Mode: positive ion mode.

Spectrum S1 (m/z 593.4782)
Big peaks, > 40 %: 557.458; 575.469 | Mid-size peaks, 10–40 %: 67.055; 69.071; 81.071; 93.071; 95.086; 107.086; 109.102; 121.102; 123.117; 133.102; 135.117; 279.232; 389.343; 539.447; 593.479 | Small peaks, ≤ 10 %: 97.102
The ion is C36H65O6+. RT 863 s.
Fragment ions: m/z 593.479 C36H65O6+ precursor; m/z 575.469 C36H63O5+ (H2O lost); m/z 557.458 C36H61O4+ (2 H2O lost); m/z 539.447 C36H59O3+ (3 H2O lost); m/z 389.343 C26H45O2+; m/z 279.232 C18H31O2+; m/z 135.117 C10H15+; m/z 133.102 C10H13+; m/z 123.117 C9H15+; m/z 121.102 C9H13+; m/z 109.102 C8H13+; m/z 107.086 C8H11+; m/z 97.102 C7H13+; m/z 95.086 C7H11+; m/z 93.071 C7H9+; m/z 81.071 C6H9+; m/z 69.071 C5H9+; m/z 67.055 C5H7+

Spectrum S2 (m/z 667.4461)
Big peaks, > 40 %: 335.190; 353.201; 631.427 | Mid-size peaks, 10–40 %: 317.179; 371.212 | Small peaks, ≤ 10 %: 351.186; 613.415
Unassigned. RT 864 s.

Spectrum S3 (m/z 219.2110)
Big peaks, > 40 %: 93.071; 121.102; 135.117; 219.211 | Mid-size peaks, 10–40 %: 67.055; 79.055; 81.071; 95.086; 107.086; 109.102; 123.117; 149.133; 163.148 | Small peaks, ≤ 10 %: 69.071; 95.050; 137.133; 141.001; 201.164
The ion is C16H27+. RT 864 s.
Fragment ions: m/z 219.211 C16H27+ precursor; m/z 163.148 C12H19+ (C4H8 lost); m/z 149.133 C11H17+ (C5H10 lost); m/z 137.133 C10H17+ (C6H10 lost); m/z 135.117 C10H15+ (C6H12 lost); m/z 123.117 C9H15+ (C7H12 lost); m/z 121.102 C9H13+ (C7H14 lost); m/z 109.102 C8H13+ (C8H14 lost); m/z 107.086 C8H11+ (C8H16 lost); m/z 95.086 C7H11+ (C9H16 lost); m/z 93.071 C7H9+ (C9H18 lost); m/z 81.071 C6H9+ (C10H18 lost); m/z 79.055 C6H7+ (C10H20 lost); m/z 69.071 C5H9+ (C11H18 lost); m/z 67.055 C5H7+ (C11H20 lost)

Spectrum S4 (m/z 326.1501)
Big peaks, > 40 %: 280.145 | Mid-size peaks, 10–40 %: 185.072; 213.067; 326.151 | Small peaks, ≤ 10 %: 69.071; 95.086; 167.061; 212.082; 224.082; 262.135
Ion C18H20N3O3+, likely [M+H]+ of C18H19N3O3; structure open. RT 865 s.
Fragment ions: m/z 326.151 C18H20N3O3+ precursor; m/z 280.145 C17H18N3O+ (CH2O2 lost); m/z 213.067 C12H9N2O2+ (C6H11NO lost); m/z 185.072 C11H9N2O+ (C7H11NO2 lost)
Candidates for C18H19N3O3 [M+H]+, with the chance of each: 0.05 CCC(C)C(NC(=O)c1cc2c(cn1)[nH]c1ccccc12)C(=O)O; 0.04 CC(C)CC(NC(=O)c1nccc2c1[nH]c1ccccc12)C(=O)O (in silico); 0.03 CC(C)CC(NC(=O)c1cc2c(cn1)[nH]c1ccccc12)C(=O)O; 0.88 other

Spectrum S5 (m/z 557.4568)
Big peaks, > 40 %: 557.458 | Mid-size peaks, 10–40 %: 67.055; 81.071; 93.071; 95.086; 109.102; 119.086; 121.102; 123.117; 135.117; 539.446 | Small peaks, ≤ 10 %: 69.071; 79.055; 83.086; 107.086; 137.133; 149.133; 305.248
The ion is C36H61O4+. RT 865 s.
Fragment ions: m/z 557.458 C36H61O4+ precursor; m/z 539.446 C36H59O3+ (H2O lost); m/z 305.248 C20H33O2+; m/z 149.133 C11H17+; m/z 137.133 C10H17+; m/z 135.117 C10H15+; m/z 123.117 C9H15+; m/z 121.102 C9H13+; m/z 119.086 C9H11+; m/z 109.102 C8H13+; m/z 107.086 C8H11+; m/z 95.086 C7H11+; m/z 93.071 C7H9+; m/z 83.086 C6H11+; m/z 81.071 C6H9+; m/z 79.055 C6H7+; m/z 69.071 C5H9+; m/z 67.055 C5H7+

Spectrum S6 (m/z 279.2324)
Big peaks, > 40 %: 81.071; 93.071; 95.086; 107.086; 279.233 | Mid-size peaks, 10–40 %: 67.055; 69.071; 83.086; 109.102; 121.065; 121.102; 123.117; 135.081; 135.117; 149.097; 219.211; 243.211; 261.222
The ion is C18H31O2+. Likely class: Fatty Acyls. RT 866 s.
Fragment ions: m/z 279.233 C18H31O2+ precursor; m/z 261.222 C18H29O+ (H2O lost); m/z 243.211 C18H27+ (2 H2O lost); m/z 219.211 C16H27+ (C2H4O2 lost); m/z 149.097 C10H13O+ (C8H18O lost); m/z 135.117 C10H15+ (C8H16O2 lost); m/z 135.081 C9H11O+ (C9H20O lost); m/z 123.117 C9H15+ (C9H16O2 lost); m/z 121.102 C9H13+ (C9H18O2 lost); m/z 121.065 C8H9O+ (C10H22O lost); m/z 109.102 C8H13+ (C10H18O2 lost); m/z 107.086 C8H11+ (C10H20O2 lost); m/z 95.086 C7H11+ (C11H20O2 lost); m/z 93.071 C7H9+ (C11H22O2 lost); m/z 83.086 C6H11+ (C12H20O2 lost); m/z 81.071 C6H9+ (C12H22O2 lost); m/z 69.071 C5H9+; m/z 67.055 C5H7+

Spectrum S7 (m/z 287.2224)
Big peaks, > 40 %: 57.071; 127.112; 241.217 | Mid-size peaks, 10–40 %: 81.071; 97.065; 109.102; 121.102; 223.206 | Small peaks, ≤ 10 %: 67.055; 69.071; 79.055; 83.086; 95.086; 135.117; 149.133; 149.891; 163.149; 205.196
Ion C16H31O4+, likely [M+H]+ of C16H30O4; structure open. RT 868 s.
Fragment ions: m/z 241.217 C15H29O2+ (CH2O2 lost); m/z 223.206 C15H27O+ (CH2O2 + H2O lost); m/z 205.196 C15H25+ (CH6O4 lost); m/z 135.117 C10H15+ (C6H16O4 lost); m/z 127.112 C8H15O+ (C8H16O3 lost); m/z 121.102 C9H13+ (C7H18O4 lost); m/z 109.102 C8H13+ (C8H18O4 lost); m/z 97.065 C6H9O+ (C10H22O3 lost); m/z 95.086 C7H11+ (C9H20O4 lost); m/z 83.086 C6H11+; m/z 81.071 C6H9+; m/z 79.055 C6H7+; m/z 69.071 C5H9+; m/z 67.055 C5H7+; m/z 57.071 C4H9+

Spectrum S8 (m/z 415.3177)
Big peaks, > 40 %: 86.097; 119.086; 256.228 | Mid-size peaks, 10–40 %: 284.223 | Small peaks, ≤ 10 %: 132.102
Best ion formula, uncertain: C22H43N2O5+. Likely class: Carboxylic acids and derivatives. RT 869 s.
Fragment ions: m/z 284.223 C16H30NO3+ (C6H13NO2 lost); m/z 256.228 C15H30NO2+ (C7H13NO3 lost); m/z 119.086 C9H11+; m/z 86.097 C5H12N+

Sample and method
Sample origin: Pseudomonas fluorescens
Acquired on: Q Exactive
Preparation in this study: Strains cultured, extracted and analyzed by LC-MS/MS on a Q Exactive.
Strain: Pf3
Data set: Tiny Earth JGI strains Batch 1
Accession: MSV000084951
